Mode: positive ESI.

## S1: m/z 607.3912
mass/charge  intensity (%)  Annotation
57.0702  9  C4H9+
261.7388  8
327.0778  32  C18H16O4P+
383.1417  32  C22H24O4P+
439.1999  55
495.2657  100  C30H40O4P+
551.3260  13  C34H48O4P+ (C4H8 lost)
Ion C38H56O4P+, likely [M+H]+ of C38H55O4P; structure open. Class: Organic phosphoric acids and derivatives. (p = 0.97). Retention 10.5 min.
Structure candidates for C38H55O4P [M+H]+, most likely first: 0.15 CC(C)(C)c1ccc(OP(=O)(Oc2ccc(C(C)(C)C)cc2C(C)(C)C)Oc2ccc(C(C)(C)C)cc2C(C)(C)C)cc1 (in silico); 0.14 (2-tert-butylphenyl) bis(2,4-ditert-butylphenyl) phosphate, CC(C)(C)c1ccc(OP(=O)(Oc2ccccc2C(C)(C)C)Oc2ccc(C(C)(C)C)cc2C(C)(C)C)c(C(C)(C)C)c1; 0.71 other

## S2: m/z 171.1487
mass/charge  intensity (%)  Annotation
61.0008  3
72.0445  51  C3H6NO+ (C6H13N lost)
83.0856  8  C6H11+ (C3H8N2O lost)
89.0708  69  C3H9N2O+ (C6H10 lost)
100.8943  3
116.9717  15
128.8296  4
171.1489  100  C9H19N2O+ (precursor)
Ion C9H19N2O+, likely [M+H]+ of C9H18N2O; structure open. (p = 0.92). Retention 11.2 min.
Structure candidates for C9H18N2O [M+H]+, most likely first: 0.42 3-Cyclohexyl-1,1-dimethylurea, CN(C)C(=O)NC1CCCCC1; 0.58 other

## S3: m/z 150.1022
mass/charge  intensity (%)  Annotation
109.0761  32  C6H9N2+ (C2H3N lost)
110.0837  6
133.0756  14  C8H9N2+ (NH3 lost)
143.0415  6
150.1021  100  C8H12N3+ (precursor)
Composition C8H12N3+; not identified further. (p = 1.00). Retention 11.4 min.

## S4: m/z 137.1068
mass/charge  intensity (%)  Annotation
54.0342  1  C3H4N+ (C5H9N lost)
56.0497  1  C3H6N+ (C5H7N lost)
95.0602  4  C5H7N2+ (C3H6 lost)
96.0443  1
96.0552  1
96.0806  4  C6H10N+ (C2H3N lost)
97.0759  2  C5H9N2+ (C3H4 lost)
109.0757  6  C6H9N2+ (C2H4 lost)
110.0713  2
137.1070  100  C8H13N2+ (precursor)
Composition C8H13N2+; not identified further. (p = 1.00). Retention 11.7 min.

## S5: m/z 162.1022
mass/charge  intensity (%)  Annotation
86.9375  2
121.0757  4  C7H9N2+ (C2H3N lost)
122.0711  8  C6H8N3+ (C3H4 lost)
122.0836  3  C7H10N2+•
135.0908  4  C8H11N2+ (HCN lost)
140.0816  3
147.0784  2  C8H9N3+•
162.1022  100  C9H12N3+ (precursor)
Composition C9H12N3+; not identified further. (p = 1.00). Retention 11.7 min.

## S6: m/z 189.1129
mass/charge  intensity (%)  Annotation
106.9045  2
107.0600  6  C6H7N2+ (C4H6N2 lost)
147.0917  3  C9H11N2+ (CH2N2 lost)
148.0867  18  C8H10N3+ (C2H3N lost)
149.0820  3  C7H9N4+ (C3H4 lost)
172.0866  22  C10H10N3+ (NH3 lost)
173.0818  2  C9H9N4+ (CH4 lost)
189.1133  100  C10H13N4+ (precursor)
Composition C10H13N4+; not identified further. (p = 1.00). Retention 11.7 min.

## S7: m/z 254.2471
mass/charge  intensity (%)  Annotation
55.0546  8  C4H7+
57.0703  13  C4H9+
60.0447  36  C2H6NO+
69.0700  42  C5H9+
83.0856  27  C6H11+
97.1009  24  C7H13+
125.1321  6  C9H17+
185.8891  7
212.2367  55  C14H30N+ (C2H2O lost)
254.2471  100  C16H32NO+ (precursor)
Composition C16H32NO+; not identified further. (p = 1.00). Retention 11.8 min.

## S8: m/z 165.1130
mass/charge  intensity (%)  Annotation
83.0603  63  C4H7N2+ (C4H6N2 lost)
107.0601  30  C6H7N2+ (C2H6N2 lost)
123.0914  10  C7H11N2+ (CH2N2 lost)
124.0867  94  C6H10N3+ (C2H3N lost)
125.0708  10
125.0818  31  C5H9N4+ (C3H4 lost)
147.0914  6
148.0865  80  C8H10N3+ (NH3 lost)
149.0819  8  C7H9N4+ (CH4 lost)
165.1131  100  C8H13N4+ (precursor)
Composition C8H13N4+; not identified further. (p = 1.00). Retention 11.8 min.

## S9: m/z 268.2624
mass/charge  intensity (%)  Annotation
55.0546  18  C4H7+
57.0702  22  C4H9+
60.0447  25  C2H6NO+
69.0701  45  C5H9+
71.0857  13  C5H11+
83.0855  35  C6H11+
90.9764  33
97.1011  23  C7H13+
226.2526  60  C15H32N+ (C2H2O lost)
268.2629  100  C17H34NO+ (precursor)
Ion formula probably C17H34NO+. (p = 0.88). Retention 11.8 min.

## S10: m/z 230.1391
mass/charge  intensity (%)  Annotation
58.0655  11  C3H8N+
59.0608  1  C2H7N2+
107.0602  4  C6H7N2+
148.0867  18  C8H10N3+ (C4H6N2 lost)
149.0707  4
149.0824  4  C7H9N4+ (C5H7N lost)
172.0871  5  C10H10N3+ (C2H6N2 lost)
189.1133  17  C10H13N4+ (C2H3N lost)
213.1147  4
230.1403  100  C12H16N5+ (precursor)
Composition C12H16N5+; not identified further. Class: Diazines. (p = 1.00). Retention 11.8 min.

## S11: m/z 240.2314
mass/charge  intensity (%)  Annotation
55.0546  14  C4H7+
57.0703  12  C4H9+
60.0447  29  C2H6NO+
69.0701  39  C5H9+
83.0855  26  C6H11+
85.1011  12  C6H13+
97.1011  29  C7H13+
111.1166  23  C8H15+
198.2212  61  C13H28N+ (C2H2O lost)
240.2316  100  C15H30NO+ (precursor)
Composition C15H30NO+; not identified further. (p = 1.00). Retention 11.8 min.

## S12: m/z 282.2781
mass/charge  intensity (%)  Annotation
57.0703  14  C4H9+
60.0447  23  C2H6NO+
69.0701  30  C5H9+
71.0857  12  C5H11+
83.0854  27  C6H11+
97.1010  22  C7H13+
231.8995  20
236.8786  14
240.2680  46  C16H34N+ (C2H2O lost)
282.2780  100  C18H36NO+ (precursor)
Composition C18H36NO+; not identified further. (p = 1.00). Retention 11.8 min.
Structure candidates, most likely first: 0.44 N-[(E)-hexadec-2-enyl]acetamide, CCCCCCCCCCCCCC=CCNC(C)=O as [M+H]+; 0.08 N-[(2S,3R)-3-hydroxyhexadecan-2-yl]acetamide, CCCCCCCCCCCCCC(O)C(C)NC(C)=O as [M+H-H2O]+; 0.48 other

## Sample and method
Sample origin: Mus musculus
Instrument: Q Exactive
Preparation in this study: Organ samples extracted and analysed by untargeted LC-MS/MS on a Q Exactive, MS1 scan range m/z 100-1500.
Sex: female
Material: brain
Study: ABX 3D Mouse Plates 22-28
